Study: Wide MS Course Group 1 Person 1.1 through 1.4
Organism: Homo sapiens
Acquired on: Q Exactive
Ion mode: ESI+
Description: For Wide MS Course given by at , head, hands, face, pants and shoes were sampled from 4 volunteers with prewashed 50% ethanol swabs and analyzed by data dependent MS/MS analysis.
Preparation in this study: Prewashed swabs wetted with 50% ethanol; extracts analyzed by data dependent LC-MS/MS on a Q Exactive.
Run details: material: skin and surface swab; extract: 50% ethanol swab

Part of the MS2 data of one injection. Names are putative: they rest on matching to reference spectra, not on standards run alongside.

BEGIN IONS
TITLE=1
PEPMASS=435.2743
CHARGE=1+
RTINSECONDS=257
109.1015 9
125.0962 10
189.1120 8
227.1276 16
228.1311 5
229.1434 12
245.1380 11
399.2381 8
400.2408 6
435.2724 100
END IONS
The ion is best explained as C25H39O6+.
Peaks: m/z 435.2724 C25H39O6+ precursor; m/z 245.1380 C12H21O5+; m/z 229.1434 C12H21O4+; m/z 227.1276 C12H19O4+; m/z 189.1120 C9H17O4+; m/z 109.1015 C8H13+

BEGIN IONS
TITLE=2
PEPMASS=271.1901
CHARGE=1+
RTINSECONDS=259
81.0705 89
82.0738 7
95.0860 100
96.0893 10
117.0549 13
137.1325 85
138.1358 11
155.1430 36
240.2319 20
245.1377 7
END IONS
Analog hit: FA 12:1;O | [M+H]+ | delta +56.0262 | +C3H4O. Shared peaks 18, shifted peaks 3. That gives C15H26O4 ([M+H]+). The formula is firmer than the structure.
Peaks: m/z 155.1430 C10H19O+; m/z 137.1325 C10H17+; m/z 95.0860 C7H11+; m/z 81.0705 C6H9+

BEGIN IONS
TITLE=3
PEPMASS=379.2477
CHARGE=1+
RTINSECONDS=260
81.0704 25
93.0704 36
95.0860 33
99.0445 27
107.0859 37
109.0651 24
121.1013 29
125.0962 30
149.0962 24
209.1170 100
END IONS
Likely formula C22H34O5 ([M+H]+, ion C22H35O5+).
Peaks: m/z 209.1170 C12H17O3+; m/z 149.0962 C10H13O+; m/z 121.1013 C9H13+; m/z 109.0651 C7H9O+; m/z 107.0859 C8H11+; m/z 99.0445 C5H7O2+; m/z 95.0860 C7H11+; m/z 93.0704 C7H9+; m/z 81.0704 C6H9+

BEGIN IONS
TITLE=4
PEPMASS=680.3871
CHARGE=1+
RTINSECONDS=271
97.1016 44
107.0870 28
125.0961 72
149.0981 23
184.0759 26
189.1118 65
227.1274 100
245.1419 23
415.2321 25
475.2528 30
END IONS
The ion is C32H58NO14+.
Peaks: m/z 475.2528 C23H39O10+; m/z 415.2321 C21H35O8+; m/z 245.1419 C15H19NO2+•; m/z 227.1274 C12H19O4+; m/z 189.1118 C9H17O4+; m/z 184.0759 C12H10NO+; m/z 97.1016 C7H13+

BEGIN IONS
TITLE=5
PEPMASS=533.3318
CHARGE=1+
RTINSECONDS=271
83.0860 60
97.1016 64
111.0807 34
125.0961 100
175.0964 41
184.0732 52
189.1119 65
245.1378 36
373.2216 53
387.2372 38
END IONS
Formula C27H48O10 ([M+H]+), rings plus double bonds: 4. No structure assigned.
Peaks: m/z 387.2372 C20H35O7+; m/z 373.2216 C19H33O7+; m/z 245.1378 C12H21O5+; m/z 189.1119 C9H17O4+; m/z 184.0732 C9H12O4+•; m/z 175.0964 C8H15O4+; m/z 111.0807 C7H11O+; m/z 97.1016 C7H13+; m/z 83.0860 C6H11+

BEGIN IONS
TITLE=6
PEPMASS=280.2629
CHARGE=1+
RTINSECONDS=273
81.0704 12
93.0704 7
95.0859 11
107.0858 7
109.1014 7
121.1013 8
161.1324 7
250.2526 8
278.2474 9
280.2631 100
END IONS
The ion is C18H34NO+.
Peaks: m/z 280.2631 C18H34NO+ precursor; m/z 250.2526 C17H32N+; m/z 121.1013 C9H13+; m/z 109.1014 C8H13+; m/z 107.0858 C8H11+; m/z 95.0859 C7H11+; m/z 93.0704 C7H9+; m/z 81.0704 C6H9+

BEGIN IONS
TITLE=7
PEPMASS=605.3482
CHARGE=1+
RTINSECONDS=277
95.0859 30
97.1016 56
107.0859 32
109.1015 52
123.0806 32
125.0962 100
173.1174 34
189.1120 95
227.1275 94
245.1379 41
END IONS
C37H49O7+ fits the precursor and fragments; [M+H]+ of C37H48O7. Structure not assigned.
Peaks: m/z 245.1379 C12H21O5+; m/z 227.1275 C12H19O4+; m/z 189.1120 C9H17O4+; m/z 173.1174 C9H17O3+; m/z 109.1015 C8H13+; m/z 107.0859 C8H11+; m/z 97.1016 C7H13+; m/z 95.0859 C7H11+

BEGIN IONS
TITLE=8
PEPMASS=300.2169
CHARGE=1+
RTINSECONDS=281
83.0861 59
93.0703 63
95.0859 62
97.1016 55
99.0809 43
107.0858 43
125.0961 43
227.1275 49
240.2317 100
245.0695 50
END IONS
The ion is C16H30NO4+.
Peaks: m/z 227.1275 C12H19O4+; m/z 107.0858 C8H11+; m/z 99.0809 C6H11O+; m/z 97.1016 C7H13+; m/z 95.0859 C7H11+; m/z 93.0703 C7H9+; m/z 83.0861 C6H11+

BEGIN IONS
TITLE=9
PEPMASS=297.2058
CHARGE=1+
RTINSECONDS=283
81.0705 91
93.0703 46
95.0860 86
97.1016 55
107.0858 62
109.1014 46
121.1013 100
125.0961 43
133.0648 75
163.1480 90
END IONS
The ion is C17H29O4+.
Peaks: m/z 163.1480 C12H19+; m/z 133.0648 C9H9O+; m/z 121.1013 C9H13+; m/z 109.1014 C8H13+; m/z 107.0858 C8H11+; m/z 97.1016 C7H13+; m/z 95.0860 C7H11+; m/z 93.0703 C7H9+; m/z 81.0705 C6H9+

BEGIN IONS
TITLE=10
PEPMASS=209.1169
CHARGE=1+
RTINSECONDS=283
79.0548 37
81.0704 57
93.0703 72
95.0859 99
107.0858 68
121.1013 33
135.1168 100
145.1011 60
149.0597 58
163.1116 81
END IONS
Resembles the [M+H]+ spectrum of Dihydroactinidiolide (CC1(C)CCCC2(C)OC(=O)C=C12, m/z 181.1223); the precursor differs by +CO. (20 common, 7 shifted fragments) Formula C12H16O3, [M+H]+. The formula is firmer than the structure.
Peaks: m/z 163.1116 C11H15O+; m/z 149.0597 C9H9O2+; m/z 145.1011 C11H13+; m/z 135.1168 C10H15+; m/z 121.1013 C9H13+; m/z 107.0858 C8H11+; m/z 95.0859 C7H11+; m/z 93.0703 C7H9+; m/z 81.0704 C6H9+; m/z 79.0548 C6H7+

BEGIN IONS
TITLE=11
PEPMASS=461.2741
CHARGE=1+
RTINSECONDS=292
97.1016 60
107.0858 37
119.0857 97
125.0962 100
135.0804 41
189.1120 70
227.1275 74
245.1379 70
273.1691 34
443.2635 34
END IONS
Likely formula C23H40O9 ([M+H]+, ion C23H41O9+). Class: Glycerolipids.
Peaks: m/z 443.2635 C23H39O8+; m/z 273.1691 C14H25O5+; m/z 245.1379 C12H21O5+; m/z 227.1275 C12H19O4+; m/z 189.1120 C9H17O4+; m/z 135.0804 C9H11O+; m/z 119.0857 C9H11+; m/z 107.0858 C8H11+; m/z 97.1016 C7H13+

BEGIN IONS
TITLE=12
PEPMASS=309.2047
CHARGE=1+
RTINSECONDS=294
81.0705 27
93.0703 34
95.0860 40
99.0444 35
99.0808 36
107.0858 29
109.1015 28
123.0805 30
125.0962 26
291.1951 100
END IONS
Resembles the [M+H-2H2O]+ spectrum of FA 18:2;O3 (m/z 293.2111); the precursor differs by +O. (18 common, 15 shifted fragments) That gives C18H29O4+. The formula is firmer than the structure.
Peaks: m/z 291.1951 C18H27O3+; m/z 109.1015 C8H13+; m/z 107.0858 C8H11+; m/z 99.0808 C6H11O+; m/z 95.0860 C7H11+; m/z 93.0703 C7H9+; m/z 81.0705 C6H9+

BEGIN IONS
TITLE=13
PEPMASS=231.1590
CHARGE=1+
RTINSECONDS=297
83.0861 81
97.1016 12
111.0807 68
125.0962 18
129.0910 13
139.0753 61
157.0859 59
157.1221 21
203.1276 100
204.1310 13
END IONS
Likely formula C12H22O4 ([M+H]+, ion C12H23O4+). Class: Fatty Acyls.
Peaks: m/z 203.1276 C10H19O4+; m/z 157.1221 C9H17O2+; m/z 157.0859 C8H13O3+; m/z 129.0910 C7H13O2+; m/z 111.0807 C7H11O+; m/z 97.1016 C7H13+; m/z 83.0861 C6H11+
Structure candidates for C12H22O4 [M+H]+, most likely first: Diethyl suberate, CCOC(=O)CCCCCCC(=O)OCC (44%); Dodecanedioic acid, O=C(O)CCCCCCCCCCC(=O)O (4%); something else (52%)

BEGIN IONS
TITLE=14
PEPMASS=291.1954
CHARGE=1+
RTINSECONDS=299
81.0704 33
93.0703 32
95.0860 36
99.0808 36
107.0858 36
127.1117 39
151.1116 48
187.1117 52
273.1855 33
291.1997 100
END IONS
No confident match or formula.

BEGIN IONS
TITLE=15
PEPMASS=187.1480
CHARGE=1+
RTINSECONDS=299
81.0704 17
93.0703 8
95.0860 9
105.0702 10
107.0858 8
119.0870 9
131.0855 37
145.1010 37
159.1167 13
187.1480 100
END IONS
The ion is C14H19+.
Peaks: m/z 187.1480 C14H19+ precursor; m/z 159.1167 C12H15+; m/z 145.1010 C11H13+; m/z 131.0855 C10H11+; m/z 107.0858 C8H11+; m/z 105.0702 C8H9+; m/z 95.0860 C7H11+; m/z 93.0703 C7H9+; m/z 81.0704 C6H9+

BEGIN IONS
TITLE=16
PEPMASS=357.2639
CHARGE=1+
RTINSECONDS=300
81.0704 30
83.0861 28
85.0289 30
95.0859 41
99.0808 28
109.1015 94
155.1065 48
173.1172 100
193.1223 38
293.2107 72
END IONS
The ion is C20H37O5+. Another ion of the same compound would help confirm this.
Peaks: m/z 293.2107 C18H29O3+; m/z 193.1223 C12H17O2+; m/z 173.1172 C9H17O3+; m/z 155.1065 C9H15O2+; m/z 109.1015 C8H13+; m/z 99.0808 C6H11O+; m/z 95.0859 C7H11+; m/z 85.0289 C4H5O2+; m/z 83.0861 C6H11+; m/z 81.0704 C6H9+

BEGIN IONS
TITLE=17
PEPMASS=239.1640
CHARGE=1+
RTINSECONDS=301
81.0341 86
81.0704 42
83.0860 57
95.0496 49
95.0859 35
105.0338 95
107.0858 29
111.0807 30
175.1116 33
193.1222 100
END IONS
The ion is C14H23O3+.
Peaks: m/z 193.1222 C12H17O2+; m/z 175.1116 C12H15O+; m/z 111.0807 C7H11O+; m/z 107.0858 C8H11+; m/z 105.0338 C7H5O+; m/z 95.0859 C7H11+; m/z 95.0496 C6H7O+; m/z 83.0860 C6H11+; m/z 81.0704 C6H9+; m/z 81.0341 C5H5O+

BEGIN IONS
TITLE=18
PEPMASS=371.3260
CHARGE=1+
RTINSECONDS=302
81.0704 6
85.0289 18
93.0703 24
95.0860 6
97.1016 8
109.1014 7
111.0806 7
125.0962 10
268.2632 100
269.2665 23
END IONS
The ion is C21H43N2O3+.
Peaks: m/z 268.2632 C17H34NO+; m/z 111.0806 C7H11O+; m/z 109.1014 C8H13+; m/z 97.1016 C7H13+; m/z 95.0860 C7H11+; m/z 93.0703 C7H9+; m/z 85.0289 C4H5O2+; m/z 81.0704 C6H9+

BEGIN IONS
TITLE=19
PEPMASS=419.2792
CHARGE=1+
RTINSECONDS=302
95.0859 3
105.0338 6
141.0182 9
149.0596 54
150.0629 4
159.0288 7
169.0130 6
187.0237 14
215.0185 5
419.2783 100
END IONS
The ion is best explained as C25H39O5+.
Peaks: m/z 419.2783 C25H39O5+ precursor; m/z 169.0130 C7H5O5+; m/z 159.0288 C6H7O5+; m/z 149.0596 C9H9O2+; m/z 141.0182 C6H5O4+; m/z 105.0338 C7H5O+; m/z 95.0859 C7H11+

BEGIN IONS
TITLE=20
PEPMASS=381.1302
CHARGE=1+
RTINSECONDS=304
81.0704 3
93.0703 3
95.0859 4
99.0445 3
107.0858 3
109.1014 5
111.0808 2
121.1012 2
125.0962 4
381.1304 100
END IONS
Likely formula C20H22O6 ([M+Na]+, ion C20H22NaO6+).
Peaks: m/z 381.1304 C20H22NaO6+ precursor; m/z 121.1012 C9H13+; m/z 111.0808 C7H11O+; m/z 109.1014 C8H13+; m/z 107.0858 C8H11+; m/z 99.0445 C5H7O2+; m/z 95.0859 C7H11+; m/z 93.0703 C7H9+; m/z 81.0704 C6H9+
Structure candidates for C20H22O6 [M+Na]+, most likely first: pinoresinol, COc1cc(C2OCC3C(c4ccc(O)c(OC)c4)OCC23)ccc1O (28%); something else (72%)

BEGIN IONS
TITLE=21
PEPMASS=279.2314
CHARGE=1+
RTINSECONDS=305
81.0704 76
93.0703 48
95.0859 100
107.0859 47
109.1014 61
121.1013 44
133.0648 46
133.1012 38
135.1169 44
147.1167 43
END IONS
The ion is C18H31O2+. Class: Fatty Acyls.
Peaks: m/z 147.1167 C11H15+; m/z 135.1169 C10H15+; m/z 133.1012 C10H13+; m/z 133.0648 C9H9O+; m/z 121.1013 C9H13+; m/z 109.1014 C8H13+; m/z 107.0859 C8H11+; m/z 95.0859 C7H11+; m/z 93.0703 C7H9+; m/z 81.0704 C6H9+

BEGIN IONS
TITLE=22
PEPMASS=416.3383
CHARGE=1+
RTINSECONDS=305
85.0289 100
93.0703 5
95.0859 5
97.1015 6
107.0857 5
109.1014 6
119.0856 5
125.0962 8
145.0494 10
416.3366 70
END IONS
Lipid: CAR 16:0;O (C23H45NO5, [M+H]+).
Peaks: m/z 416.3366 C23H46NO5+ precursor; m/z 145.0494 C6H9O4+; m/z 119.0856 C9H11+; m/z 109.1014 C8H13+; m/z 107.0857 C8H11+; m/z 97.1015 C7H13+; m/z 95.0859 C7H11+; m/z 93.0703 C7H9+; m/z 85.0289 C4H5O2+

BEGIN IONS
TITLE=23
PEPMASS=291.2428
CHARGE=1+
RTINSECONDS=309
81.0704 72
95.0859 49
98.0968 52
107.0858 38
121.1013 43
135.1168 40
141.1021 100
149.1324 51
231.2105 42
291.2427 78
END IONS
Best ion formula, uncertain: C18H31N2O+.
Peaks: m/z 291.2427 C18H31N2O+ precursor; m/z 231.2105 C17H27+; m/z 149.1324 C11H17+; m/z 141.1021 C7H13N2O+; m/z 135.1168 C10H15+; m/z 121.1013 C9H13+; m/z 107.0858 C8H11+; m/z 98.0968 C6H12N+; m/z 95.0859 C7H11+; m/z 81.0704 C6H9+

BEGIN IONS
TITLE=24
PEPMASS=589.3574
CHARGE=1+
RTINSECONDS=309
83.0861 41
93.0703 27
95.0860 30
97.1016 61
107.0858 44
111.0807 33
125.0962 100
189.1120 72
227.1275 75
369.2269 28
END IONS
Likely formula C30H52O11 ([M+H]+, ion C30H53O11+).
Peaks: m/z 369.2269 C20H33O6+; m/z 227.1275 C12H19O4+; m/z 189.1120 C9H17O4+; m/z 111.0807 C7H11O+; m/z 107.0858 C8H11+; m/z 97.1016 C7H13+; m/z 95.0860 C7H11+; m/z 93.0703 C7H9+; m/z 83.0861 C6H11+

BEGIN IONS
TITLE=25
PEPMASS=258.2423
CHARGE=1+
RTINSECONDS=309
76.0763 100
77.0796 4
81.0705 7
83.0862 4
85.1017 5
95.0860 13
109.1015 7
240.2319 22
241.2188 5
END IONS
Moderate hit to Lauric isopropanolamide, C(CCCCCCCCCC)C(=O)NCC(C)O; C15H31NO2 as [M+H]+. The formula is firmer than the structure. Chain, branch and double-bond positions are not determined. Compound class: Lipids and lipid-like molecules > Fatty Acyls.
Peaks: m/z 240.2319 C15H30NO+; m/z 109.1015 C8H13+; m/z 95.0860 C7H11+; m/z 85.1017 C6H13+; m/z 83.0862 C6H11+; m/z 81.0705 C6H9+; m/z 76.0763 C3H10NO+

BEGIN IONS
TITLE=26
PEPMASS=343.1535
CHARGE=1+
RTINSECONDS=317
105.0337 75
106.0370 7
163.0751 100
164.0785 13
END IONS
The ion is C20H23O5+. Class: Benzene and substituted derivatives.
Peaks: m/z 163.0751 C10H11O2+; m/z 105.0337 C7H5O+

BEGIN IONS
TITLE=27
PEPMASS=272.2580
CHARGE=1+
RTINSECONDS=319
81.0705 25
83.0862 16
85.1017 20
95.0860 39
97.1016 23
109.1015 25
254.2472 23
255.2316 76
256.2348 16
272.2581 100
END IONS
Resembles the [M+H]+ spectrum of Heptadecanoyl Ethanolamide (CCCCCCCCCCCCCCCCC(=O)NCCO, m/z 314.3054); the precursor differs by -C3H6. (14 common, 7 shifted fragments) So [M+H]+ of C16H33NO2. The scaffold is a hypothesis.
Peaks: m/z 272.2581 C16H34NO2+ precursor; m/z 255.2316 C16H31O2+; m/z 254.2472 C16H32NO+; m/z 109.1015 C8H13+; m/z 97.1016 C7H13+; m/z 95.0860 C7H11+; m/z 85.1017 C6H13+; m/z 83.0862 C6H11+; m/z 81.0705 C6H9+

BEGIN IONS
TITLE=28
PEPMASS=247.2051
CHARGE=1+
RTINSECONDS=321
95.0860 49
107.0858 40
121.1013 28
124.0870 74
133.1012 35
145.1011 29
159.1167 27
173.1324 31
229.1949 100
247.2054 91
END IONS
The ion is C17H27O+.
Peaks: m/z 247.2054 C17H27O+ precursor; m/z 229.1949 C17H25+; m/z 173.1324 C13H17+; m/z 159.1167 C12H15+; m/z 145.1011 C11H13+; m/z 133.1012 C10H13+; m/z 121.1013 C9H13+; m/z 107.0858 C8H11+; m/z 95.0860 C7H11+

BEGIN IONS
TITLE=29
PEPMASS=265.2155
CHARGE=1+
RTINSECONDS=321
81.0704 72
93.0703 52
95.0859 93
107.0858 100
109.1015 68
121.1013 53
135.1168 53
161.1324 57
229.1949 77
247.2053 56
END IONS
No annotation.

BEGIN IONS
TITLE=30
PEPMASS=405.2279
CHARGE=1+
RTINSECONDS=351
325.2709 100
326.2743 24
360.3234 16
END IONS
Likely formula C18H38O6S ([M+Na]+, ion C18H38NaO6S+).
Peaks: m/z 325.2709 C18H38NaO3+
Structure candidates for C18H38O6S [M+Na]+, most likely first: 2-(2-tetradecoxyethoxy)ethyl hydrogen sulfate, CCCCCCCCCCCCCCOCCOCCOS(=O)(=O)O (43%); something else (57%)
